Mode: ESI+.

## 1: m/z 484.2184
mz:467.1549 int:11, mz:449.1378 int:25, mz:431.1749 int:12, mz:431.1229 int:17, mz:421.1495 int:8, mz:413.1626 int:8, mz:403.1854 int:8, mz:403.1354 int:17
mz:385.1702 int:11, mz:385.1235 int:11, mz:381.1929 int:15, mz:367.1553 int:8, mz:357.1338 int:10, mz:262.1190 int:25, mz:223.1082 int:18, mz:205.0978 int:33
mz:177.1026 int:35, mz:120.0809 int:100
Ion C24H30N5O6+, likely [M+H]+ of C24H29N5O6; structure open. Elutes at 4.4 min.
Peak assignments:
381.1929 C21H25N4O3+
262.1190 C13H16N3O3+
223.1082 C11H15N2O3+
205.0978 C11H13N2O2+
177.1026 C10H13N2O+
120.0809 C8H10N+

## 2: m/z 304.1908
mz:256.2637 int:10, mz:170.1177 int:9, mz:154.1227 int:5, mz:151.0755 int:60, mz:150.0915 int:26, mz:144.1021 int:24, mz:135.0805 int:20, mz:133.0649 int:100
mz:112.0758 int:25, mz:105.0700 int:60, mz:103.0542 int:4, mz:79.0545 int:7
Ion formula C18H26NO3+; adduct and structure open. Elutes at 9.4 min.
Peak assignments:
170.1177 C9H16NO2+
154.1227 C9H16NO+
151.0755 C9H11O2+
150.0915 C9H12NO+
144.1021 C7H14NO2+
135.0805 C9H11O+
133.0649 C9H9O+
112.0758 C6H10NO+
105.0700 C8H9+
103.0542 C8H7+
79.0545 C6H7+

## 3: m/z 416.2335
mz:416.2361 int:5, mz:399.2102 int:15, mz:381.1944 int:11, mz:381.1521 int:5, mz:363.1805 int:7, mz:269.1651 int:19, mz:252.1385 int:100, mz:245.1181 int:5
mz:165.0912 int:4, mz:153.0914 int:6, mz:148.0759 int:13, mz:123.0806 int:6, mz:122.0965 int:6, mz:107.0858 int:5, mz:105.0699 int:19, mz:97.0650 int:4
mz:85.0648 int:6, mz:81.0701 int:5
Ion C26H30N3O2+, likely [M+H]+ of C26H29N3O2; structure open. Class: Benzene and substituted derivatives. Elutes at 6.6 min.
Peak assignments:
416.2361 C26H30N3O2+ precursor
269.1651 C17H21N2O+
252.1385 C17H18NO+
165.0912 C10H13O2+
153.0914 C9H13O2+
148.0759 C9H10NO+
123.0806 C8H11O+
122.0965 C8H12N+
107.0858 C8H11+
105.0699 C8H9+
97.0650 C6H9O+
85.0648 C5H9O+
81.0701 C6H9+
Structure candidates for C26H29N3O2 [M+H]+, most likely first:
Molleurea A, O=C(NCCc1ccccc1)NCCc1ccccc1C(=O)NCCc1ccccc1: 46%
NCCc1ccccc1C(=O)NCCc1ccccc1C(=O)NCCc1ccccc1 (in silico): 3%
NCc1ccccc1CC(=O)NCCc1ccccc1C(=O)NCCc1ccccc1 (in silico): 3%
not listed: 48%

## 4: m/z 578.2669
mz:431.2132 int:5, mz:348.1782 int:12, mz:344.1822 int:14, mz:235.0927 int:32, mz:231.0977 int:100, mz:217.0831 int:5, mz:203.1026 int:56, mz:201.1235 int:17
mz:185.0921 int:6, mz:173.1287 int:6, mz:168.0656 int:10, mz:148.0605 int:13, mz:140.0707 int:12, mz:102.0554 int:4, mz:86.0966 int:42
Ion C23H40N5O12+, likely [M+H]+ of C23H39N5O12; structure open. Elutes at 2.3 min.
Peak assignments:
344.1822 C15H26N3O6+
235.0927 C8H15N2O6+
231.0977 C9H15N2O5+
203.1026 C8H15N2O4+
201.1235 C9H17N2O3+
185.0921 C8H13N2O3+
173.1287 C8H17N2O2+
168.0656 C8H10NO3+
148.0605 C5H10NO4+
140.0707 C7H10NO2+
102.0554 C4H8NO2+
86.0966 C5H12N+

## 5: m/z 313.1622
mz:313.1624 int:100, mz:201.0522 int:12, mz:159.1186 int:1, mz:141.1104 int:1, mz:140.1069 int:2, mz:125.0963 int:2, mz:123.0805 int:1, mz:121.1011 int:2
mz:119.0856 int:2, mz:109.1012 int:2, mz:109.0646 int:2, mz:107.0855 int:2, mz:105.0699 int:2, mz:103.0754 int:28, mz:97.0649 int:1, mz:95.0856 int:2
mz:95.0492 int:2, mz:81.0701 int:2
Ion C14H26NaO6+, likely [M+Na]+ of C14H26O6; structure open. This ion alone may not settle the call. Elutes at 7.1 min.
Peak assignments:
313.1624 C14H26NaO6+ precursor
125.0963 C8H13O+
123.0805 C8H11O+
121.1011 C9H13+
119.0856 C9H11+
109.1012 C8H13+
109.0646 C7H9O+
107.0855 C8H11+
105.0699 C8H9+
103.0754 C5H11O2+
97.0649 C6H9O+
95.0856 C7H11+
95.0492 C6H7O+
81.0701 C6H9+

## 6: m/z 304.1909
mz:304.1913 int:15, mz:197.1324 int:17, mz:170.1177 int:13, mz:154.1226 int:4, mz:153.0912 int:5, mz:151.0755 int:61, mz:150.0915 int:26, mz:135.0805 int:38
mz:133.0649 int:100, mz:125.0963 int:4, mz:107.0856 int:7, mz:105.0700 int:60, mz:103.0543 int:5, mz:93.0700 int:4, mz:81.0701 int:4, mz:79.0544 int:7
Ion formula C18H26NO3+; adduct and structure open. Elutes at 7.6 min.
Peak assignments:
304.1913 C18H26NO3+ precursor
197.1324 C15H17+
170.1177 C9H16NO2+
154.1226 C9H16NO+
153.0912 C9H13O2+
151.0755 C9H11O2+
150.0915 C9H12NO+
135.0805 C9H11O+
133.0649 C9H9O+
125.0963 C8H13O+
107.0856 C8H11+
105.0700 C8H9+
103.0543 C8H7+
93.0700 C7H9+
81.0701 C6H9+
79.0544 C6H7+

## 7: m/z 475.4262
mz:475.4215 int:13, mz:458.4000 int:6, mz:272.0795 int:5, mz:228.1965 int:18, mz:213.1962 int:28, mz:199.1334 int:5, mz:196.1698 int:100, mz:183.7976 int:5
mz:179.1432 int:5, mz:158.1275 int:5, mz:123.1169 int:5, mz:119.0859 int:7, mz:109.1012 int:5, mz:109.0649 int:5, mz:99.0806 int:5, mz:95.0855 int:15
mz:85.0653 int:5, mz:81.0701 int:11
Ion formula C30H55N2O2+; adduct and structure open. Elutes at 11.4 min.
Peak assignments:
475.4215 C30H55N2O2+ precursor
458.4000 C30H52NO2+
228.1965 C13H26NO2+
213.1962 C12H25N2O+
196.1698 C12H22NO+
179.1432 C12H19O+
123.1169 C9H15+
119.0859 C9H11+
109.1012 C8H13+
109.0649 C7H9O+
99.0806 C6H11O+
95.0855 C7H11+
85.0653 C5H9O+
81.0701 C6H9+

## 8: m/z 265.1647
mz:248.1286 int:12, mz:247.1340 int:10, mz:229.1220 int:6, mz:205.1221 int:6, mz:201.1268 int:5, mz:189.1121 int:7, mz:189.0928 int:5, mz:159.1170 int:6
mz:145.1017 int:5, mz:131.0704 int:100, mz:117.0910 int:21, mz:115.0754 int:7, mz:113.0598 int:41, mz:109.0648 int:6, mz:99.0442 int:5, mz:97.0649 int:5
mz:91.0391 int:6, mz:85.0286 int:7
Ion C12H25O6+, likely [M+H]+ of C12H24O6; structure open. Elutes at 4.5 min.
Peak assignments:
189.1121 C9H17O4+
145.1017 C11H13+
131.0704 C6H11O3+
117.0910 C6H13O2+
115.0754 C6H11O2+
113.0598 C6H9O2+
109.0648 C7H9O+
99.0442 C5H7O2+
97.0649 C6H9O+
91.0391 C3H7O3+
85.0286 C4H5O2+

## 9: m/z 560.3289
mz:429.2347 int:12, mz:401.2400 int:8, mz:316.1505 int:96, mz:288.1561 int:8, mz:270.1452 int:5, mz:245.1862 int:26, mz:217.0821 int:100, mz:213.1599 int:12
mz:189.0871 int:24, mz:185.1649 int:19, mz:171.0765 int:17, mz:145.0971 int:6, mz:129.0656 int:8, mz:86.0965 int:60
Ion C25H46N5O9+, likely [M+H]+ of C25H45N5O9; structure open. Class: Carboxylic acids and derivatives. Elutes at 4.6 min.
Peak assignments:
429.2347 C19H33N4O7+
401.2400 C18H33N4O6+
316.1505 C13H22N3O6+
288.1561 C12H22N3O5+
270.1452 C12H20N3O4+
245.1862 C12H25N2O3+
217.0821 C8H13N2O5+
213.1599 C11H21N2O2+
189.0871 C7H13N2O4+
185.1649 C10H21N2O+
171.0765 C7H11N2O3+
145.0971 C6H13N2O2+
129.0656 C5H9N2O2+
86.0965 C5H12N+

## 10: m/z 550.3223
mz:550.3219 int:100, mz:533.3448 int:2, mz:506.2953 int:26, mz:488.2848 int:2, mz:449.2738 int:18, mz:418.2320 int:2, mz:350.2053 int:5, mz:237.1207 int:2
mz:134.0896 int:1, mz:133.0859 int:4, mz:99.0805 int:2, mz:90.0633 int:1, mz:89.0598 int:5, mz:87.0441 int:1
Ion C25H45N5NaO7+, likely [M+Na]+ of C25H45N5O7; structure open. Elutes at 5.3 min.
Peak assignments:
550.3219 C25H45N5NaO7+ precursor
506.2953 C23H41N5NaO6+
488.2848 C23H39N5NaO5+
449.2738 C21H38N4NaO5+
418.2320 C20H33N3NaO5+
350.2053 C16H29N3NaO4+
237.1207 C10H18N2NaO3+
99.0805 C6H11O+
87.0441 C4H7O2+

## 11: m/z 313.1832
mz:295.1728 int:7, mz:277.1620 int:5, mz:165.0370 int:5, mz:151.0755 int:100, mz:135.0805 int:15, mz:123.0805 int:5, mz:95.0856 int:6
Best ion formula, uncertain: C17H29O3S+. Elutes at 9.5 min.
Peak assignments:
295.1728 C17H27O2S+
277.1620 C17H25OS+
165.0370 C9H9OS+
151.0755 C9H11O2+
135.0805 C9H11O+
123.0805 C8H11O+
95.0856 C7H11+

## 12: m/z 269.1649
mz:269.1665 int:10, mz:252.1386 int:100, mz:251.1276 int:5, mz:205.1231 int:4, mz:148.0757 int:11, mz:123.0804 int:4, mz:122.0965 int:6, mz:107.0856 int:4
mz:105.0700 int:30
Ion C17H21N2O+, likely [M+H]+ of C17H20N2O; structure open. Elutes at 5.1 min.
Peak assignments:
269.1665 C17H21N2O+ precursor
252.1386 C17H18NO+
148.0757 C9H10NO+
123.0804 C8H11O+
122.0965 C8H12N+
107.0856 C8H11+
105.0700 C8H9+
Structure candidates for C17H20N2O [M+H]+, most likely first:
2-(2-aminoethyl)-N-(2-phenylethyl)benzamide, NCCc1ccccc1C(=O)NCCc1ccccc1: 32%
2-[2-(aminomethyl)phenyl]-N-(2-phenylethyl)acetamide, NCc1ccccc1CC(=O)NCCc1ccccc1: 4%
not listed: 64%

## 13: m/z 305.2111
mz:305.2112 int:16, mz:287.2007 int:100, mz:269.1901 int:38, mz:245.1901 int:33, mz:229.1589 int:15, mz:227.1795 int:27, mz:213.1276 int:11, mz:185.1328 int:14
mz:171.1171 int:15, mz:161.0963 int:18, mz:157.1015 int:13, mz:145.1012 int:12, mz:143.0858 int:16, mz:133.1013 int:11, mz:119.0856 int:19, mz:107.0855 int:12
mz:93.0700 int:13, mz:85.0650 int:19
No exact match. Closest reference: 3,8,12,16-tetramethyl-7,18-dioxatricyclo[13.3.0.06,8]octadeca-2,11,15-trien-17-one, CC1=CCCC2(C)OC2CCC(C)=CC2OC(=O)C(C)=C2CC1 ([M+H]+ 317.2111), shifted by -12.0000 (-C). Likely C19H28O3, observed as [M+H]+. The link is tentative. Elutes at 8.5 min.
Peak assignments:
305.2112 C19H29O3+ precursor
287.2007 C19H27O2+
269.1901 C19H25O+
245.1901 C17H25O+
229.1589 C16H21O+
227.1795 C17H23+
185.1328 C14H17+
171.1171 C13H15+
161.0963 C11H13O+
157.1015 C12H13+
145.1012 C11H13+
133.1013 C10H13+
119.0856 C9H11+
107.0855 C8H11+
93.0700 C7H9+
85.0650 C5H9O+

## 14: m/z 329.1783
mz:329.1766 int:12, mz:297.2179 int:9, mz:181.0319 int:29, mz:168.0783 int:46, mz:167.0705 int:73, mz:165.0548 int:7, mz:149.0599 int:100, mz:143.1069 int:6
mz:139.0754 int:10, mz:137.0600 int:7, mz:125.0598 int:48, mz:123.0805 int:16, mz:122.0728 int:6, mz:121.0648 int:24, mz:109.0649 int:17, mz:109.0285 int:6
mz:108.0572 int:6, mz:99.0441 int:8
Formula only (level 4): ion C17H29O4S+; adduct uncertain. Elutes at 9.2 min.
Peak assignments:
329.1766 C17H29O4S+ precursor
181.0319 C9H9O2S+
168.0783 C9H12O3+•
167.0705 C9H11O3+
165.0548 C9H9O3+
149.0599 C9H9O2+
143.1069 C8H15O2+
139.0754 C8H11O2+
137.0600 C8H9O2+
125.0598 C7H9O2+
123.0805 C8H11O+
121.0648 C8H9O+
109.0649 C7H9O+
109.0285 C6H5O2+
99.0441 C5H7O2+

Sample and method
Source given for the study: environmental samples
MS platform: Q Exactive
Study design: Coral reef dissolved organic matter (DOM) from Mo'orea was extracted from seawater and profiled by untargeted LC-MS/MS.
Material: seawater DOM (PPL extract)
Setting: coral reef, Mo'orea
Method: Q Exactive LC-MS/MS, PPL extract
Study: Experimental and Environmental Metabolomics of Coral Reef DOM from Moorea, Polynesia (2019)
